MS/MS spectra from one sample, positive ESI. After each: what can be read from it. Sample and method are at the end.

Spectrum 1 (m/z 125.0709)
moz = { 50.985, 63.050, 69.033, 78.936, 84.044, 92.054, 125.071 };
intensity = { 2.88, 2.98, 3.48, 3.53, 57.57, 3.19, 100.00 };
assignment = ["", "", "C4H5O+ loss of C2H4N2", "", "C4H6NO+ loss of C2H3N", "", "C6H9N2O+ precursor"]
Best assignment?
The ion is C6H9N2O+. Estimated probability 0.97. Eluted at 13.2 min.

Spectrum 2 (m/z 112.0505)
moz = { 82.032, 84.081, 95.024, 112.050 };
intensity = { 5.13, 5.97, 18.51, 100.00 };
assignment = ["", "", "C4H3N2O+ loss of NH3", "C4H6N3O+ precursor"]
What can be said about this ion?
Ion C4H6N3O+, likely [M+H]+ of C4H5N3O; structure open. Estimated probability 0.98. Eluted at 13.3 min.
Chance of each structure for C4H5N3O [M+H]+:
- Cytosine, N=c1ccnc(O)[nH]1 0.36
- something else 0.64

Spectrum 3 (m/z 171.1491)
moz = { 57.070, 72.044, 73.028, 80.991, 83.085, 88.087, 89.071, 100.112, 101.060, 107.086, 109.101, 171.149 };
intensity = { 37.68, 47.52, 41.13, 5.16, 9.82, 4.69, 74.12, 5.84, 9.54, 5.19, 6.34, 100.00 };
assignment = ["C4H9+", "C3H6NO+ loss of C6H13N", "", "", "C6H11+ loss of C3H8N2O", "", "C3H9N2O+ loss of C6H10", "C6H14N+ loss of C3H5NO", "", "C8H11+ loss of CH8N2O", "C8H13+ loss of CH6N2O", "C9H19N2O+ precursor"]
Best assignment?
Ion C9H19N2O+, likely [M+H]+ of C9H18N2O; structure open. Estimated probability 0.92. Eluted at 13.3 min.
Chance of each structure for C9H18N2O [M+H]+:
- 3-Cyclohexyl-1,1-dimethylurea, CN(C)C(=O)NC1CCCCC1 0.15
- something else 0.85

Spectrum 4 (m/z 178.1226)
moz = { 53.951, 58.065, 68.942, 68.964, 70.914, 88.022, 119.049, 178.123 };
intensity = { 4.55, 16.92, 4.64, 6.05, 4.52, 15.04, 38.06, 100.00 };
assignment = ["", "C3H8N+", "", "", "", "", "C8H7O+ loss of C3H9N", "C11H16NO+ precursor"]
Annotation?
The ion is C11H16NO+. Estimated probability 1.00. Eluted at 13.3 min.
Chance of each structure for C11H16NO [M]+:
- trimethyl(phenacyl)azanium, C[N+](C)(C)CC(=O)c1ccccc1 0.25
- (2-formylphenyl)methyl-trimethylazanium, C[N+](C)(C)Cc1ccccc1C=O 0.11
- trimethyl-(4-methylbenzoyl)azanium, Cc1ccc(C(=O)[N+](C)(C)C)cc1 0.05
- something else 0.59

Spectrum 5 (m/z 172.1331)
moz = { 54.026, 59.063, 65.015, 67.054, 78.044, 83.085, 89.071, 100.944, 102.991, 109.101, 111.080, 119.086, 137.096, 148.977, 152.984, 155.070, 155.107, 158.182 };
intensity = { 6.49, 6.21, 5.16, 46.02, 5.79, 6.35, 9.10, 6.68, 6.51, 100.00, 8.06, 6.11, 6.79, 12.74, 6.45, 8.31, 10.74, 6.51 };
assignment = ["", "", "", "C5H7+", "", "C6H11+ loss of C3H7NO2", "", "", "", "C8H13+ loss of CH5NO2", "C7H11O+ loss of C2H7NO", "C9H11+ loss of 2 H2O + NH3", "C9H13O+ loss of H2O + NH3", "", "", "", "C9H15O2+ loss of NH3", ""]
Annotation?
The ion is C9H18NO2+. Estimated probability 1.00. Eluted at 13.3 min.

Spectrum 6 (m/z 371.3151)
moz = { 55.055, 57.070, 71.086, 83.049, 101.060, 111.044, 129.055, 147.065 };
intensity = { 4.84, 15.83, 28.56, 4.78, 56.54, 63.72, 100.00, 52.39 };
assignment = ["C4H7+", "C4H9+ (*CCCC)", "C5H11+", "C5H7O+", "C5H9O2+", "C6H7O2+", "C6H9O3+", "C6H11O4+"]
Best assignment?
[M+H]+ of Di(2-ethylhexyl) adipate (C22H42O4); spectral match. CCCCC(CC)COC(=O)CCCCC(=O)OCC(CC)CCCC Stereochemistry is not determined. (Fatty Acyls). Eluted at 13.4 min.

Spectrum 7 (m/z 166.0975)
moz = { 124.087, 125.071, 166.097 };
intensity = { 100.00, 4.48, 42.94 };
assignment = ["C6H10N3+ loss of C2H2O", "C6H9N2O+ loss of C2H3N", "C8H12N3O+ precursor"]
What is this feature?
Ion C8H12N3O+, likely [M+H]+ of C8H11N3O; structure open. Estimated probability 0.92. Eluted at 13.4 min.
Chance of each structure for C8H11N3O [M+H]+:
- CC(=O)Nc1ccc(C)c(N)n1 (in silico) 0.07
- CC(=O)Nc1nc(N)ccc1C (in silico) 0.04
- CC(=O)Nc1cc(C)cc(N)n1 (in silico) 0.03
- something else 0.86

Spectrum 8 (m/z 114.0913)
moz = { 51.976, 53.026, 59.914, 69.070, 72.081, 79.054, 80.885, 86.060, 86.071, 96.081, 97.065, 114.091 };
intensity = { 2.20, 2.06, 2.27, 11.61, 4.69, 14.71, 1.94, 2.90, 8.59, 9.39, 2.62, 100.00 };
assignment = ["", "", "", "C5H9+ loss of CH3NO", "C4H10N+ loss of C2H2O", "C6H7+ loss of H2O + NH3", "", "C4H8NO+ loss of C2H4", "", "C6H10N+ loss of H2O", "C6H9O+ loss of NH3", "C6H12NO+ precursor"]
Best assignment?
The ion is C6H12NO+. Estimated probability 1.00. Eluted at 13.4 min.

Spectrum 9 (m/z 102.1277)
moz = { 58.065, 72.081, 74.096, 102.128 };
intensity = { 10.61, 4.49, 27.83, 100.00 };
assignment = ["C3H8N+ loss of C3H8", "C4H10N+ loss of C2H6", "C4H12N+ loss of C2H4", "C6H16N+ precursor"]
What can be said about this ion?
Ion C6H16N+, likely [M+H]+ of C6H15N; structure open. Likely class: Organonitrogen compounds. Estimated probability 0.92. Eluted at 13.4 min.
Chance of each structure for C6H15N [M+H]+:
- Triethylamine, CCN(CC)CC 0.45
- something else 0.55

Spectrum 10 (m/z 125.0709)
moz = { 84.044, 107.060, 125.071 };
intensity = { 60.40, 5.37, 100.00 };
assignment = ["C4H6NO+ loss of C2H3N", "C6H7N2+ loss of H2O", "C6H9N2O+ precursor"]
Best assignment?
The ion is C6H9N2O+. Likely class: Diazines. Estimated probability 1.00. Eluted at 13.4 min.

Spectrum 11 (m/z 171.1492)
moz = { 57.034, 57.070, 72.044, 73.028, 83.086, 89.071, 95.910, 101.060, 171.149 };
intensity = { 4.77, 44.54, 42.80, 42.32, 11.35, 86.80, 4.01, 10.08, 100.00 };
assignment = ["C3H5O+", "C4H9+", "C3H6NO+ loss of C6H13N", "", "C6H11+ loss of C3H8N2O", "C3H9N2O+ loss of C6H10", "", "", "C9H19N2O+ precursor"]
Best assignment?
Ion C9H19N2O+, likely [M+H]+ of C9H18N2O; structure open. Estimated probability 0.92. Eluted at 13.4 min.
Chance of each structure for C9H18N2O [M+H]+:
- 3-Cyclohexyl-1,1-dimethylurea, CN(C)C(=O)NC1CCCCC1 0.15
- something else 0.85

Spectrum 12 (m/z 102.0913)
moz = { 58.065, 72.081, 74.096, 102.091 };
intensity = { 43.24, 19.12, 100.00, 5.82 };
assignment = ["C3H8N+ loss of C2H4O", "C4H10N+ loss of CH2O", "C4H12N+ loss of CO", "C5H12NO+ precursor"]
Annotation?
The ion is C5H12NO+. Estimated probability 0.94. Eluted at 13.5 min.

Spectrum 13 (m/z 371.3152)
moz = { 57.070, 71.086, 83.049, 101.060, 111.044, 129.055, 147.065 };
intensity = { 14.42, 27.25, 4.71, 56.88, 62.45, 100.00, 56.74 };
assignment = ["C4H9+ (*CCCC)", "C5H11+", "C5H7O+", "C5H9O2+", "C6H7O2+", "C6H9O3+", "C6H11O4+"]
What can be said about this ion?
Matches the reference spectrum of Di(2-ethylhexyl) adipate. Formula C22H42O4, ion [M+H]+, structure O(CC(CC)CCCC)C(=O)CCCCC(=O)OCC(CC)CCCC. Class: Lipids and lipid-like molecules > Fatty Acyls. Eluted at 13.5 min.

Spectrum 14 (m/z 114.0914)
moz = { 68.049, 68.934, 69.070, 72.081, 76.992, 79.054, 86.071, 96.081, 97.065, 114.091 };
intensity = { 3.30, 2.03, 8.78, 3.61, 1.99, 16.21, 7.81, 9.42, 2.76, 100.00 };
assignment = ["C4H6N+ loss of C2H6O", "", "C5H9+ loss of CH3NO", "C4H10N+ loss of C2H2O", "", "C6H7+ loss of H2O + NH3", "", "C6H10N+ loss of H2O", "C6H9O+ loss of NH3", "C6H12NO+ precursor"]
What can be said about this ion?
Ion C6H12NO+, likely [M+H]+ of C6H11NO; structure open. Estimated probability 0.87. Eluted at 13.5 min.
Chance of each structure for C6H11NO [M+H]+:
- Caprolactam, OC1=NCCCCC1 0.35
- something else 0.65

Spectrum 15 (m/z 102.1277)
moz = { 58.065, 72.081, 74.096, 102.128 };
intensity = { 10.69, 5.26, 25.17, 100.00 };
assignment = ["C3H8N+ loss of C3H8", "C4H10N+ loss of C2H6", "C4H12N+ loss of C2H4", "C6H16N+ precursor"]
What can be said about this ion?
Ion C6H16N+, likely [M+H]+ of C6H15N; structure open. Likely class: Organonitrogen compounds. Estimated probability 0.92. Eluted at 13.5 min.
Chance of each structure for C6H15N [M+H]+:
- Triethylamine, CCN(CC)CC 0.45
- something else 0.55

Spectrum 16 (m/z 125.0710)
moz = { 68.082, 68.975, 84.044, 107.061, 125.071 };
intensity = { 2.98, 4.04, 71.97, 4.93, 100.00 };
assignment = ["", "", "C4H6NO+ loss of C2H3N", "C6H7N2+ loss of H2O", "C6H9N2O+ precursor"]
Best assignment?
The ion is C6H9N2O+. Estimated probability 0.99. Eluted at 13.6 min.

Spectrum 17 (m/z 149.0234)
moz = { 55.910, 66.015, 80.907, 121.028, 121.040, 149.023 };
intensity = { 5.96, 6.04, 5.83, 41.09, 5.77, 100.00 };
assignment = ["", "", "", "C7H5O2+ loss of CO", "", "C8H5O3+ precursor"]
Annotation?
The ion is C8H5O3+. Estimated probability 0.97. Eluted at 13.6 min.

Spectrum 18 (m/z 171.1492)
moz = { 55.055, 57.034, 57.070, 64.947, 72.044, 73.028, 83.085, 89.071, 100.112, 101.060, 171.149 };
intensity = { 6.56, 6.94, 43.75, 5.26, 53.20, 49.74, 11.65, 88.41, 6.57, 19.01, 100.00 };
assignment = ["C4H7+", "C3H5O+", "C4H9+", "", "C3H6NO+ loss of C6H13N", "", "C6H11+ loss of C3H8N2O", "C3H9N2O+ loss of C6H10", "C6H14N+ loss of C3H5NO", "", "C9H19N2O+ precursor"]
What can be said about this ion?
Ion C9H19N2O+, likely [M+H]+ of C9H18N2O; structure open. Estimated probability 0.92. Eluted at 13.6 min.
Chance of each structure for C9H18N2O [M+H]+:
- 3-Cyclohexyl-1,1-dimethylurea, CN(C)C(=O)NC1CCCCC1 0.15
- something else 0.85

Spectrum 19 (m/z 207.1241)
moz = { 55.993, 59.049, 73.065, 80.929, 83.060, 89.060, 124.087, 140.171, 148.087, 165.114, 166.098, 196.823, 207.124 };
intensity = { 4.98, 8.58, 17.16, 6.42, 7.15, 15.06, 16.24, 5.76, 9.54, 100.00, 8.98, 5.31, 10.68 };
assignment = ["", "C3H7O+", "C4H9O+", "", "C4H7N2+", "", "C6H10N3+ loss of C4H5NO", "", "C8H10N3+ loss of C2H5NO", "C8H13N4+ loss of C2H2O", "C8H12N3O+ loss of C2H3N", "", "C10H15N4O+ precursor"]
What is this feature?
The ion is C10H15N4O+. Estimated probability 0.99. Eluted at 13.6 min.

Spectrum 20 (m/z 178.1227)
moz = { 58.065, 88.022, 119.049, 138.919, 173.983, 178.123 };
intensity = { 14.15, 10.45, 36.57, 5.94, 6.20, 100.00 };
assignment = ["C3H8N+", "", "C8H7O+ loss of C3H9N", "", "", "C11H16NO+ precursor"]
What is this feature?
Ion C11H16NO+, likely [M+H]+ of C11H15NO; structure open. Estimated probability 0.93. Eluted at 13.6 min.

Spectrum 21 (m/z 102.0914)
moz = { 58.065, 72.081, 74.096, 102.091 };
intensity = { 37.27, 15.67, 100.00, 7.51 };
assignment = ["C3H8N+ loss of C2H4O", "C4H10N+ loss of CH2O", "C4H12N+ loss of CO", "C5H12NO+ precursor"]
Best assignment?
The ion is C5H12NO+. Estimated probability 0.94. Eluted at 13.6 min.

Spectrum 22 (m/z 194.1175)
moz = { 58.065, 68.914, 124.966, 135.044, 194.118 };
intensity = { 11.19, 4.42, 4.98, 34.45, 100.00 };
assignment = ["C3H8N+", "", "", "C8H7O2+ loss of C3H9N", "C11H16NO2+ precursor"]
Identity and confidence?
Ion C11H16NO2+, likely [M+H]+ of C11H15NO2; structure open. Estimated probability 0.91. Eluted at 13.7 min.
Chance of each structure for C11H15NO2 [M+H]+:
- 1,3-Benzodioxolylbutanamine, CCC(N)Cc1ccc2c(c1)OCO2 0.26
- 3-[[ethyl(methyl)amino]methyl]benzoic acid, CCN(C)Cc1cccc(C(=O)O)c1 0.04
- CNC(C)Cc1cccc(C(=O)O)c1 (in silico) 0.03
- something else 0.67

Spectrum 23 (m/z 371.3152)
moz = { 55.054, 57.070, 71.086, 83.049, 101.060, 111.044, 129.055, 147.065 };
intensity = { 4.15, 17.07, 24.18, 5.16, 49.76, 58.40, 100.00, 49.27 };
assignment = ["C4H7+", "C4H9+ (*CCCC)", "C5H11+", "C5H7O+", "C5H9O2+", "C6H7O2+", "C6H9O3+", "C6H11O4+"]
What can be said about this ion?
Neutral formula C22H42O4 ([M+H]+); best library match Di(2-ethylhexyl) adipate, SMILES CCCCC(CC)COC(=O)CCCCC(=O)OCC(CC)CCCC. Eluted at 13.7 min.

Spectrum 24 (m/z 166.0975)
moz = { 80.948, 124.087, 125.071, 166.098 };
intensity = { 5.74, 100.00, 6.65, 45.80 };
assignment = ["", "C6H10N3+ loss of C2H2O", "C6H9N2O+ loss of C2H3N", "C8H12N3O+ precursor"]
What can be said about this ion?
Ion C8H12N3O+, likely [M+H]+ of C8H11N3O; structure open. Likely class: Organonitrogen compounds. Estimated probability 0.98. Eluted at 13.7 min.
Chance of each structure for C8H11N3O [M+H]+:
- N-(2,5-dimethylpyrimidin-4-yl)acetamide, CC(=O)Nc1nc(C)ncc1C (in silico) 0.08
- N-(2,6-dimethylpyrimidin-4-yl)acetamide, CC(=O)Nc1cc(C)nc(C)n1 (in silico) 0.06
- N-(4,6-dimethylpyrimidin-2-yl)acetamide, CC(=O)Nc1nc(C)cc(C)n1 0.06
- something else 0.80

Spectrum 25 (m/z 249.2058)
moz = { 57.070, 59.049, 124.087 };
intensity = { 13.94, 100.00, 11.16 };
assignment = ["C4H9+", "C3H7O+", ""]
What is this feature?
Ion C13H29O4+, likely [M+H]+ of C13H28O4; structure open. Likely class: Organooxygen compounds. Estimated probability 0.99. Eluted at 13.7 min.
Chance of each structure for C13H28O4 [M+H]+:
- Tri(propylene glycol) butyl ether, CCCCOCC(C)OCC(C)OCC(C)O 0.11
- 2-[2-(2-butoxypropoxy)propoxy]propan-1-ol, CCCCOC(C)COC(C)COC(C)CO 0.04
- 3-[3-(3-butoxypropoxy)propoxy]propan-1-ol, CCCCOCCCOCCCOCCCO 0.03
- something else 0.82

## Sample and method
Species: Komagataella phaffii
Mass spectrometer: Q Exactive HF
Study design: Untargeted HILIC LC-MS/MS metabolomics of the yeast Komagataella phaffii, acquired in positive ion mode on a Q Exactive HF. The dataset holds a single run and supports no comparison between groups.
Method: HILIC BEH Amide, positive mode, Q Exactive HF, ddMS2
Data set: Komagataella phaffii metabolites BEH Amide 10mM HCOONH4 17min
Repository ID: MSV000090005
